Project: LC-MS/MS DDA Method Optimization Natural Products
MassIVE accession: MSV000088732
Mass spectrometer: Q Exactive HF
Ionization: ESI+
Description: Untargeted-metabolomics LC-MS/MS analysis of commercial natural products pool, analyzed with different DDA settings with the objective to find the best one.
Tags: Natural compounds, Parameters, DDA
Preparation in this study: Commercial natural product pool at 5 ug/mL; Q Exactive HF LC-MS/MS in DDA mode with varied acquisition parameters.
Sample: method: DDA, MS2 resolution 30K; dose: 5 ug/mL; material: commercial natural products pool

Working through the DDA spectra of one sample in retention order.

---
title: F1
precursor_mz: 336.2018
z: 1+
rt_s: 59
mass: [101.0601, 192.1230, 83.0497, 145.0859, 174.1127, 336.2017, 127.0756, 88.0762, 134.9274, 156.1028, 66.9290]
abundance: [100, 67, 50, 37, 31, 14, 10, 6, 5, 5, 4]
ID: Best ion formula, uncertain: C15H30NO7+. Confidence 0.80.

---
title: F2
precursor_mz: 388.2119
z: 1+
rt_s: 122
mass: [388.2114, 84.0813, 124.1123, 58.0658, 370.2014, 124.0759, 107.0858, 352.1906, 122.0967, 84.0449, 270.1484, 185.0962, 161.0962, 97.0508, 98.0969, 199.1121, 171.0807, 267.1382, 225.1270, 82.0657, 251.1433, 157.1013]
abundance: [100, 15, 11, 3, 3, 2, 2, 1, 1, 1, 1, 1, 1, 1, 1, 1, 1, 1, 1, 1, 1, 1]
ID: Ion formula C22H30NO5+; adduct and structure open. Confidence 0.99.

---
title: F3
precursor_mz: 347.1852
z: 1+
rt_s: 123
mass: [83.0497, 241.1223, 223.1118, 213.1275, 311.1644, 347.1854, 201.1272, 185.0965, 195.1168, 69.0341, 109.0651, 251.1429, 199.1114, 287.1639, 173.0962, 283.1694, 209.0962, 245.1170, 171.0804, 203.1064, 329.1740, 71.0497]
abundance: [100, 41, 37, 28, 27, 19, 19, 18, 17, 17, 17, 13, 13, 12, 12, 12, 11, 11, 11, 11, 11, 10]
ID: Peaks explained: 241.1223 C16H17O2+, 83.0497 C5H7O+. Ion formula C20H27O5+; adduct and structure open. Confidence 1.00.

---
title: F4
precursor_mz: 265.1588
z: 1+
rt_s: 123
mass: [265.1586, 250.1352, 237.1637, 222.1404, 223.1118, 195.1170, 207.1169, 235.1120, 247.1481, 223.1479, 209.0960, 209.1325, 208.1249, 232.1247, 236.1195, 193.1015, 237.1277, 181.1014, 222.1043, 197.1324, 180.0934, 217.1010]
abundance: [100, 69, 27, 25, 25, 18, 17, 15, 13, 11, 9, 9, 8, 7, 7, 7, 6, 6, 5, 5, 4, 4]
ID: Ion formula C19H21O+; adduct and structure open. Confidence 1.00.

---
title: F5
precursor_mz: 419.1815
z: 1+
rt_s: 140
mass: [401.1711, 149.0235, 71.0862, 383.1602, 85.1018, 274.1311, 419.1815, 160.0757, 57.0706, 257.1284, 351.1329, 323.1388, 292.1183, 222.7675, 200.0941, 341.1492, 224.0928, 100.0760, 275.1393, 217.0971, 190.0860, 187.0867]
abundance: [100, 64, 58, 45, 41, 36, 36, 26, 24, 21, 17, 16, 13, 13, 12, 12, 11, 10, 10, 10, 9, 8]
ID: Ion formula C21H27N2O7+; adduct and structure open. Confidence 0.92.

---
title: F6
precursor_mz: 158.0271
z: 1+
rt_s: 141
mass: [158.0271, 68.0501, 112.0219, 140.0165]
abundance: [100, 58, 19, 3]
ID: Ion formula C6H8NO2S+; adduct and structure open. Confidence 1.00.

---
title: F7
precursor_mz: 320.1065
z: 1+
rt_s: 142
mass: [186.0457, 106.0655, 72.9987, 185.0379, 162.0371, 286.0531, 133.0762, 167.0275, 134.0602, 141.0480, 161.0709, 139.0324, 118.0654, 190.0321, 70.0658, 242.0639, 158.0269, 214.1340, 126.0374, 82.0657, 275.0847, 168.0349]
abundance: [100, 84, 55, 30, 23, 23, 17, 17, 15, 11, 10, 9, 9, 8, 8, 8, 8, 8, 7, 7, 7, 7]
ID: C15H18N3O3S+; most likely C15H17N3O3S as [M+H]+. No structure assigned. Confidence 0.88.

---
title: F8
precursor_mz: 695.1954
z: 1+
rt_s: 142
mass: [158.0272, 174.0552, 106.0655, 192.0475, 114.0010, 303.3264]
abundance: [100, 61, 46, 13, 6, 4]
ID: Ion formula C32H35N6O8S2+; adduct and structure open. Class: Lactams. Confidence 0.98.

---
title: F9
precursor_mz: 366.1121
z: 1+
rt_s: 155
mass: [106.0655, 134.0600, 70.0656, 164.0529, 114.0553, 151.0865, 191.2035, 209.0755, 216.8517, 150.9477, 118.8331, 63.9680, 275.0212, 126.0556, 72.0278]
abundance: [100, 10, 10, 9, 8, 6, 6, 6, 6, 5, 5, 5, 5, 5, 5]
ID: Main product ions: 134.0600 C8H8NO+, 106.0655 C7H8N+. C16H20N3O5S+; most likely C16H19N3O5S as [M+H]+. No structure assigned. Class: Carboxylic acids and derivatives. Confidence 0.93.
Candidates for C16H19N3O5S [M+H]+, with the chance of each: CC1=C(C(=O)O)NC(C(NC(=O)C(N)c2ccccc2)C(=O)O)SC1 0.24; CC1CSC2C(NC(=O)C(N)c3ccccc3)C(=O)N2C1(O)C(=O)O 0.04; other 0.72

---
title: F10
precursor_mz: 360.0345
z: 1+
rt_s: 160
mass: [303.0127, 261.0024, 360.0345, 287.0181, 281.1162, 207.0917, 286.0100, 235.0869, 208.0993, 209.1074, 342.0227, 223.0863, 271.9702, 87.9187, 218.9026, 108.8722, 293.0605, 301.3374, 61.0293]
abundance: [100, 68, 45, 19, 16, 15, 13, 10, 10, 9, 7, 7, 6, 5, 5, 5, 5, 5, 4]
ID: Assigned ions: 303.0127 C14H12BrN2O+, 287.0181 C14H12BrN2+, 261.0024 C12H10BrN2+, 207.0917 C14H11N2+. C16H15BrN3O2+; most likely C16H14BrN3O2 as [M+H]+. No structure assigned. Confidence 0.85.

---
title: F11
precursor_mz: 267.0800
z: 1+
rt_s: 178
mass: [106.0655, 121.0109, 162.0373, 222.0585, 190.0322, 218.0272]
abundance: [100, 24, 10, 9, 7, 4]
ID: C12H15N2O3S+; most likely C12H14N2O3S as [M+H]+. No structure assigned. Class: Carboxylic acids and derivatives. Confidence 0.87.

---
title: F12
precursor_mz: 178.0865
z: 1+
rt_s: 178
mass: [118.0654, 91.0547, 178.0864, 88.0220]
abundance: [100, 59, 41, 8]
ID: Ion formula C10H12NO2+; adduct and structure open. Confidence 1.00.

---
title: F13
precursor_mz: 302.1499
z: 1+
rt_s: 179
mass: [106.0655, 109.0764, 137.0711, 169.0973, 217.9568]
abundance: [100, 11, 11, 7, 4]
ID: Best ion formula, uncertain: C16H20N3O3+. Confidence 0.70.

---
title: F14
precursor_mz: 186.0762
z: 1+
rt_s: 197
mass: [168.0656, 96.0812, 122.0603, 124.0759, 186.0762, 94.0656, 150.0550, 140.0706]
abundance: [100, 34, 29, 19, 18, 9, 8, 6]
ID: Ion formula C8H12NO4+; adduct and structure open. Confidence 1.00.

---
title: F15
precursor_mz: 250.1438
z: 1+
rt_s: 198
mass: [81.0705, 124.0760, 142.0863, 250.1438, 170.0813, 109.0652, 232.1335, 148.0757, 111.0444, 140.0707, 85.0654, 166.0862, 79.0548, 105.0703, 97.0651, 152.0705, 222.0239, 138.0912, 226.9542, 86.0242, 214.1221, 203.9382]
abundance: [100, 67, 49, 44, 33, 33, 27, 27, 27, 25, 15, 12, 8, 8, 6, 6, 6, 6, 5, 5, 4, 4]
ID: Ion formula C14H20NO3+; adduct and structure open. Confidence 1.00.

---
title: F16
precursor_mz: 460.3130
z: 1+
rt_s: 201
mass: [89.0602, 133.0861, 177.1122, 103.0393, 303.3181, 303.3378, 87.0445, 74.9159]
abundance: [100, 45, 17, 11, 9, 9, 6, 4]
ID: Fragment formulas: 177.1122 C8H17O4+, 133.0861 C6H13O3+, 89.0602 C4H9O2+. C20H46NO10+; most likely C20H42O10 as [M+NH4]+. No structure assigned. Class: Organooxygen compounds. Confidence 0.96.
Candidates for C20H42O10 [M+NH4]+, with the chance of each: OCCOCCOCCOCCOCCCCOCCOCCOCCOCCO 0.48; PEG-10EO, CCOCCOCCOCCOCCOCCOCCOCCOCCOCCO 0.08; other 0.44

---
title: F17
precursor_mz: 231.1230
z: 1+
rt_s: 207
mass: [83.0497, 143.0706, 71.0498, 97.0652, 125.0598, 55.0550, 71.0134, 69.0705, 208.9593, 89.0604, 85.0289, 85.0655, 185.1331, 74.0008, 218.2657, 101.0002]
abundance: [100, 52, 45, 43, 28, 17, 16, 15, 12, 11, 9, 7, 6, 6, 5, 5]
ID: Ion formula C11H19O5+; adduct and structure open. Confidence 0.98.

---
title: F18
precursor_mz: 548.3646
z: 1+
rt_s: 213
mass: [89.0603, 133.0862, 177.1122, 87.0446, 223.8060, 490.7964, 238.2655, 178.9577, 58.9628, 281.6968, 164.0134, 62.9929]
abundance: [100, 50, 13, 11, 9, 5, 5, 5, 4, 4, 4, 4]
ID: Peaks explained: 133.0862 C6H13O3+, 89.0603 C4H9O2+. C24H54NO12+; most likely C24H50O12 as [M+NH4]+. No structure assigned. Class: Organooxygen compounds. Confidence 0.91.
Candidates for C24H50O12 [M+NH4]+, with the chance of each: CCOCCOCCOCCOCCOCCOCCOCCOCCOCCOCCOCCO (in silico) 0.13; other 0.87

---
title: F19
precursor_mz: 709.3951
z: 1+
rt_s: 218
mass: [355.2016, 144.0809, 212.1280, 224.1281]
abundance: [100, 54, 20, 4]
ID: Ion formula C42H53N4O6+; adduct and structure open. Confidence 1.00.

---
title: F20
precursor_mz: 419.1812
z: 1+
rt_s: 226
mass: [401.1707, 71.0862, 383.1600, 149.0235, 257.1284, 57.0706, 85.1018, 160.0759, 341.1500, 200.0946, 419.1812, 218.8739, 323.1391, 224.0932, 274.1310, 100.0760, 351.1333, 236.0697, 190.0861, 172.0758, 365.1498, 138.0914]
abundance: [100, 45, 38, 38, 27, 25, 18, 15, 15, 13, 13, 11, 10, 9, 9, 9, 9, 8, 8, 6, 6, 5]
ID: Assigned ions: 401.1707 C21H25N2O6+, 383.1600 C21H23N2O5+, 257.1284 C15H17N2O2+, 149.0235 C8H5O3+, 71.0862 C5H11+, 57.0706 C4H9+. Ion formula C21H27N2O7+; adduct and structure open. Confidence 0.92.

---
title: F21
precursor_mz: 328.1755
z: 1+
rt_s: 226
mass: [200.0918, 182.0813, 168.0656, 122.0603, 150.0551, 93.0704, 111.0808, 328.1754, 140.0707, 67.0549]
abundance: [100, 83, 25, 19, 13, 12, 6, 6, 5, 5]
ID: Fragment formulas: 200.0918 C9H14NO4+, 182.0813 C9H12NO3+, 168.0656 C8H10NO3+. Ion formula C16H26NO6+; adduct and structure open. Class: Carboxylic acids and derivatives. Confidence 1.00.

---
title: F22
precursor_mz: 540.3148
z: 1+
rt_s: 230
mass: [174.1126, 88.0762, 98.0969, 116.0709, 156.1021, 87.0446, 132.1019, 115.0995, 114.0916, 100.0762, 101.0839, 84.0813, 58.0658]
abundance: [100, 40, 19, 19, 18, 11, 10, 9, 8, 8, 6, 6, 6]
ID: Fragments: 174.1126 C8H16NO3+, 88.0762 C4H10NO+. Ion formula C28H46NO9+; adduct and structure open. Class: Organooxygen compounds. Confidence 1.00.

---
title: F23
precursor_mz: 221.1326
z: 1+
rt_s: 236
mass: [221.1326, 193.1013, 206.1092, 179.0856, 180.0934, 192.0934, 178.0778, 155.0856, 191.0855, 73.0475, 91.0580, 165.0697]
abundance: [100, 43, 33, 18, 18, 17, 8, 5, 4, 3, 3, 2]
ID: Ion formula C17H17+; adduct and structure open. Confidence 0.99.

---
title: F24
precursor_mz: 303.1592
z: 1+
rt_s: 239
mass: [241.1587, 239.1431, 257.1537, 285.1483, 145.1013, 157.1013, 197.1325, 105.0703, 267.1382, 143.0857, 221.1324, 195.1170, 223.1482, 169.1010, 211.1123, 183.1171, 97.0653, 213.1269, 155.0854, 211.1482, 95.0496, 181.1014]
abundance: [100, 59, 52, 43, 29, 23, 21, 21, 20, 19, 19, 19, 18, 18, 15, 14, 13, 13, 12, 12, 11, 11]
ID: Ion formula C18H23O4+; adduct and structure open. Confidence 1.00.

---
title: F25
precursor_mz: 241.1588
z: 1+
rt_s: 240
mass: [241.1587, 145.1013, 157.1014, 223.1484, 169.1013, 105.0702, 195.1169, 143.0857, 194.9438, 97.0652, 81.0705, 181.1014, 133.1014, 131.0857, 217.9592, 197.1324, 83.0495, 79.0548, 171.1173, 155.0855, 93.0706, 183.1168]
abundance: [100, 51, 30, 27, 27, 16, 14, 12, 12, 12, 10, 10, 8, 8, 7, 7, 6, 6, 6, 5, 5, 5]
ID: Fragment formulas: 157.1014 C12H13+, 145.1013 C11H13+. Ion formula C17H21O+; adduct and structure open. Confidence 1.00.
